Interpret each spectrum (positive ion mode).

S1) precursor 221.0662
strong (>30%): 111.0083 [C5H3O3+] 139.0031
medium (5-30%): 68.9980 [C3HO2+] 87.0089 [C3H3O3+] 115.0396 [C5H7O3+] 129.0186 [C5H5O4+ (loss of C3H8O3)] 140.0060 157.0496 [C7H9O4+ (loss of CH2O2 + H2O)]
weak (<5%): 83.0139 [C4H3O2+] 101.0236 112.0109 133.0504 157.0136
Which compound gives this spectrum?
Ion C8H13O7+, likely [M+H]+ of C8H12O7; structure open. RT = 43 s.
Structure candidates for C8H12O7 [M+H]+, most likely first: 2-(2-ethoxy-2-oxoethyl)-2-hydroxybutanedioic acid, CCOC(=O)CC(O)(CC(=O)O)C(=O)O (40%); Citronensauredimethylester, COC(=O)CC(O)(CC(=O)OC)C(=O)O (4%); 3-ethoxycarbonyl-3-hydroxypentanedioic acid, CCOC(=O)C(O)(CC(=O)O)CC(=O)O (3%); none of these (53%)

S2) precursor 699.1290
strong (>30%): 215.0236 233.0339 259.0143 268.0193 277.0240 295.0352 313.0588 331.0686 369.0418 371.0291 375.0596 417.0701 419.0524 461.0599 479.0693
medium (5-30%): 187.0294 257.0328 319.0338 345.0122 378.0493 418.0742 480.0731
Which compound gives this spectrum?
Not annotated. RT = 57 s

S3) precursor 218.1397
strong (>30%): 111.0088 [C5H3O3+] 139.0029
medium (5-30%): 68.9979 [C3HO2+] 87.0084 [C3H3O3+] 98.0966 [C6H12N+] 115.0396 [C5H7O3+] 129.0177 130.0865 [C6H12NO2+ (loss of C4H8O2)] 157.0138 157.0511 158.0663 172.1361
weak (<5%): 83.0135 116.9910 133.0522
Identity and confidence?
Ion formula C10H20NO4+; adduct and structure open. RT = 60 s

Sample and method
Source given for the study: food metagenome
Instrument: maXis
Preparation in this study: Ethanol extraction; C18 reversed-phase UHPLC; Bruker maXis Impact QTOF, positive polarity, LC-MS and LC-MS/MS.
Sample: setting: Amazon food; method: C18 RP-UHPLC, maXis Impact, positive mode; food: Plantain; extract: ethanol; material: food
Data set: UrbanizationGradient Foods
